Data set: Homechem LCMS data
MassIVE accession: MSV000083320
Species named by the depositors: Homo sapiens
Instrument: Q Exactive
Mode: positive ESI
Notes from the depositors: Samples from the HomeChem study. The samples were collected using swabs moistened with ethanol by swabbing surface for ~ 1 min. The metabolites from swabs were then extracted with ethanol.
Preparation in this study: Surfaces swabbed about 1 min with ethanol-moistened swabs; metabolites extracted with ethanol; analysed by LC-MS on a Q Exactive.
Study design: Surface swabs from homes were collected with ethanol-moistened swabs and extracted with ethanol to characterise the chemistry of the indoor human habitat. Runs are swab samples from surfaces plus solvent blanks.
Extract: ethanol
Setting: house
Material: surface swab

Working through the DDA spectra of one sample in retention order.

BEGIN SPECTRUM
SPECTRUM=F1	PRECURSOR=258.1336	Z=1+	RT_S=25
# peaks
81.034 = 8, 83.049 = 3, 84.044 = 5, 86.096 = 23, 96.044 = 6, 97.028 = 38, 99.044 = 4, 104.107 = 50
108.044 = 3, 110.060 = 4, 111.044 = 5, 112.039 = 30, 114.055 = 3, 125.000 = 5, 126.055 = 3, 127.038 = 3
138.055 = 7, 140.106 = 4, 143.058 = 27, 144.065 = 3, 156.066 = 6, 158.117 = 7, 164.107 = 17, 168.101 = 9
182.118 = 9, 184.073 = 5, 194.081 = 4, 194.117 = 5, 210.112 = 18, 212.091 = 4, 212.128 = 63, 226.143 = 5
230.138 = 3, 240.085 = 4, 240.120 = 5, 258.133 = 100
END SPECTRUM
Fragments: 212.128 C11H18NO3+, 104.107 C5H14NO+. Composition C12H20NO5+; not identified further. Likely class: Carboxylic acids and derivatives. Confidence 0.99.

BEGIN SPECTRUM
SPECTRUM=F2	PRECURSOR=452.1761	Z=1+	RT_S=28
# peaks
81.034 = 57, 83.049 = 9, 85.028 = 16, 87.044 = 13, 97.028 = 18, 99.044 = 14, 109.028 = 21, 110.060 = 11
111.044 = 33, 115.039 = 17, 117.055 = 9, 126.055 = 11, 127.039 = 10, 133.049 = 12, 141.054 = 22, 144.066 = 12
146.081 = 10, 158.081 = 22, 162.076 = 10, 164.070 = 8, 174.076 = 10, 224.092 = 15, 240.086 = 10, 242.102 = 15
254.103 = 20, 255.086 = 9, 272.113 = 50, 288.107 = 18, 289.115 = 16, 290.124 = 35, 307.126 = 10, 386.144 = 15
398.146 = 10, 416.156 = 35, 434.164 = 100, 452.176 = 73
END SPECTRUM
Tentative composition C18H30NO12+. Confidence 0.76.

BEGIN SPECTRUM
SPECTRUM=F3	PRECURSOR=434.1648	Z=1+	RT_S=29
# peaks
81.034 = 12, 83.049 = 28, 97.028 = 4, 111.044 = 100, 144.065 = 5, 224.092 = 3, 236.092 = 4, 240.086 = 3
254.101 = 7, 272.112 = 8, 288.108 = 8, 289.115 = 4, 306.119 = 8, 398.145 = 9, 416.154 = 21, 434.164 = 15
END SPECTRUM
Composition C18H28NO11+; not identified further. Confidence 0.99.

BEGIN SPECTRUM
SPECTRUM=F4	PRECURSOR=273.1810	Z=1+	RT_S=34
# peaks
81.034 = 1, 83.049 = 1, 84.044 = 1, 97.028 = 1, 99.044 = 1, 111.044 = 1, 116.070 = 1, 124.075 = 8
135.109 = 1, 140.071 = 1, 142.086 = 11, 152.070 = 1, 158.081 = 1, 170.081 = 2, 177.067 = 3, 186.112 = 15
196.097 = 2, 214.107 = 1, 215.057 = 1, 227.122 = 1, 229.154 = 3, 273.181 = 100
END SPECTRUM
Main product ions: 229.154 C11H21N2O3+, 196.097 C10H14NO3+, 186.112 C9H16NO3+, 170.081 C8H12NO3+, 142.086 C7H12NO2+, 124.075 C7H10NO+. Composition C13H25N2O4+; not identified further. Confidence 0.99.

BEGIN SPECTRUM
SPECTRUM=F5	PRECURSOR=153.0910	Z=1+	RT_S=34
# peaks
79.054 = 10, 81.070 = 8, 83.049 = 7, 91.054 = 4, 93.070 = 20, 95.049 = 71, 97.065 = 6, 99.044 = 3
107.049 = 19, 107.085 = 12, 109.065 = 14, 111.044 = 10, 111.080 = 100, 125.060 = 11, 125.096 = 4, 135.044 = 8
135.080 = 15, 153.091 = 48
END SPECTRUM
Composition C9H13O2+; not identified further. Confidence 1.00.

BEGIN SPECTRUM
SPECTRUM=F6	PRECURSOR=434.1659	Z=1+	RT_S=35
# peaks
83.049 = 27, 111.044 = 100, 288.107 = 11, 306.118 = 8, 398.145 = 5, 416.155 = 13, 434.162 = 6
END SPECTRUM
Fragment formulas: 111.044 C6H7O2+, 83.049 C5H7O+. Composition C18H28NO11+; not identified further. Confidence 0.99.

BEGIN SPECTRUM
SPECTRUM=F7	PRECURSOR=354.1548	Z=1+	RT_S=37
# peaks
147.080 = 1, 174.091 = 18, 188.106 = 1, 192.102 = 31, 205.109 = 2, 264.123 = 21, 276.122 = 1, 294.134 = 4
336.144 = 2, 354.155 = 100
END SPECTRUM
C17H24NO7+; most likely C17H23NO7 as [M+H]+. No structure assigned. Confidence 0.72.

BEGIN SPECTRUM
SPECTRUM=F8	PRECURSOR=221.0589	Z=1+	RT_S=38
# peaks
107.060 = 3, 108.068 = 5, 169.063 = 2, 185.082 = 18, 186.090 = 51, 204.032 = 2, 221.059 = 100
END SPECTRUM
Main product ions: 204.032 C10H7ClN3+, 185.082 C10H9N4+, 107.060 C6H7N2+. Composition C10H10ClN4+; not identified further. Confidence 1.00.

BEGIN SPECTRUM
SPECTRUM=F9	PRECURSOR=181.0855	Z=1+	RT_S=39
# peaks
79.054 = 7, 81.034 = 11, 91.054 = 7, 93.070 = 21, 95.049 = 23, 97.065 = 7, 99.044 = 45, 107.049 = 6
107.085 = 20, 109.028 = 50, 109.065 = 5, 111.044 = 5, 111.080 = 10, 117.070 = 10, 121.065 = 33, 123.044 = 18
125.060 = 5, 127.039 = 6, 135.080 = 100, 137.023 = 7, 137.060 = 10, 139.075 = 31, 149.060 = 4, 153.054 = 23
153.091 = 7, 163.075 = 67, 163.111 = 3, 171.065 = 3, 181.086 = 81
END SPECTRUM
Composition C10H13O3+; not identified further. Confidence 1.00.

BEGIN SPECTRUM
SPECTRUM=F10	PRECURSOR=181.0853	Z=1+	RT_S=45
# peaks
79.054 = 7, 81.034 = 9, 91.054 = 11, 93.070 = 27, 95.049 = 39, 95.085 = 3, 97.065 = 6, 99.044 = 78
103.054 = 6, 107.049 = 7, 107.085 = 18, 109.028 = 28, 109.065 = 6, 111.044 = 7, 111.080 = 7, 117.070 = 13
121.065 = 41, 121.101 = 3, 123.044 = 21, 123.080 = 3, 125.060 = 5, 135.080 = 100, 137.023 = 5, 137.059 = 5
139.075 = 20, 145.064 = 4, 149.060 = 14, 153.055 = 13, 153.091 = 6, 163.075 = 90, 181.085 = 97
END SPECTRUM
Composition C10H13O3+; not identified further. Confidence 1.00.

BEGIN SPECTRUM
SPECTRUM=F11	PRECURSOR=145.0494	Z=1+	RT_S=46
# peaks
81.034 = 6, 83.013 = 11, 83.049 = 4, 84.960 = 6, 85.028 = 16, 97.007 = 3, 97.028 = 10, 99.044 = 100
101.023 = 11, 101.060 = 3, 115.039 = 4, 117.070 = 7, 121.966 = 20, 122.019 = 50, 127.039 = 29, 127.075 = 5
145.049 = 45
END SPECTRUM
Composition C6H9O4+; not identified further. Confidence 1.00.

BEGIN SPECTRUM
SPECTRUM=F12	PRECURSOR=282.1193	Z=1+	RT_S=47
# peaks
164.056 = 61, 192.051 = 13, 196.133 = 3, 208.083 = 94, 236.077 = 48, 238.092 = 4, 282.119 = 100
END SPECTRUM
C11H16N5O4+; most likely C11H15N5O4 as [M+H]+. No structure assigned. Likely class: Imidazopyrimidines. Confidence 0.95.

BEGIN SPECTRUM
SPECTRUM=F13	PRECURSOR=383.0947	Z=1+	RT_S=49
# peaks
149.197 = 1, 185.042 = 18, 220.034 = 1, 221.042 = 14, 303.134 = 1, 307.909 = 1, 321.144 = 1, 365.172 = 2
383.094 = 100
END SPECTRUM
C15H20NaO10+; most likely C15H20O10 as [M+Na]+. No structure assigned. Confidence 0.98.
Ranked candidates for C15H20O10 [M+Na]+: 14% Glucosyringic acid, COc1cc(C(=O)O)cc(OC)c1OC1OC(CO)C(O)C(O)C1O | 8% Benzoic acid + 1O, 2MeO, O-Hex, COc1cc(C(=O)OC2OC(CO)C(O)C(O)C2O)cc(OC)c1O | 3% COc1cc(C(=O)OC2OC(CO)C(O)C(O)C2O)cc(O)c1OC | 75% not listed

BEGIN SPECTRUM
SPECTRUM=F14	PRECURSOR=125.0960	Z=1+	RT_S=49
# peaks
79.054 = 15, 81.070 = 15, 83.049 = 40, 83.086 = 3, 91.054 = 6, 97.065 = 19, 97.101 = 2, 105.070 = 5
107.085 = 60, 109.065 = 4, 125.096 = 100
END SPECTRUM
Composition C8H13O+; not identified further. Likely class: Organooxygen compounds. Possibly formed in the source. Confidence 1.00.

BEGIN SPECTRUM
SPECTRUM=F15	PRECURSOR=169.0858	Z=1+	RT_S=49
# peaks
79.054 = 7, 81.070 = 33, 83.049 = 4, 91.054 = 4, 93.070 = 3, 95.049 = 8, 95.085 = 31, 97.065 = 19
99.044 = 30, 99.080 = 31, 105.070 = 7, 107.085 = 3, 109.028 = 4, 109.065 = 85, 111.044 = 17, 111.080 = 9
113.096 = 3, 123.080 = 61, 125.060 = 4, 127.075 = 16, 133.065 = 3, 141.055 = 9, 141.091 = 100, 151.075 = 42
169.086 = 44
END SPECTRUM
Composition C9H13O3+; not identified further. Confidence 1.00.

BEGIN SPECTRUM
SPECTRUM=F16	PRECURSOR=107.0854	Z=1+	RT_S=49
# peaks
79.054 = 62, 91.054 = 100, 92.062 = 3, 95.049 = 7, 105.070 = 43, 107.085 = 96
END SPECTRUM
Peaks explained: 91.054 C7H7+, 79.054 C6H7+. Composition C8H11+; not identified further. Confidence 1.00.
Ranked candidates for C8H12O [M+H-H2O]+: 7% 2,5-dimethylcyclohexa-2,4-dien-1-ol, CC1=CC=C(C)C(O)C1 | 6% 1,5-dimethylcyclohexa-2,4-dien-1-ol, CC1=CC=CC(C)(O)C1 | 5% 1,4-dimethylcyclohexa-2,4-dien-1-ol, CC1=CCC(C)(O)C=C1 | 82% not listed

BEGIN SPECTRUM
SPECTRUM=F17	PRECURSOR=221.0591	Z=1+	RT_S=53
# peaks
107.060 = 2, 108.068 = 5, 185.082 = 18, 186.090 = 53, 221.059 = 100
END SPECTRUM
C10H10ClN4+; most likely C10H9ClN4 as [M+H]+. No structure assigned. Confidence 0.98.
Ranked candidates for C10H9ClN4 [M+H]+: 29% 4-N-(6-chloropyridazin-3-yl)benzene-1,4-diamine, Nc1ccc(Nc2ccc(Cl)nn2)cc1 | 4% 4-N-(5-chloropyrimidin-2-yl)benzene-1,4-diamine, Nc1ccc(Nc2ncc(Cl)cn2)cc1 | 3% Nc1ccc(Nc2nccc(Cl)n2)cc1 (in silico) | 64% not listed

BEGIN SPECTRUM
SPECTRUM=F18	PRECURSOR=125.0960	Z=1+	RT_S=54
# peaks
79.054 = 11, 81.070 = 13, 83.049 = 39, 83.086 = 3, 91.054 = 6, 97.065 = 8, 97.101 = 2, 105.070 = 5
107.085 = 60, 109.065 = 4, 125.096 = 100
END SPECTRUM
Main product ions: 107.085 C8H11+, 83.049 C5H7O+. Composition C8H13O+; not identified further. Likely class: Organooxygen compounds. Confidence 1.00.
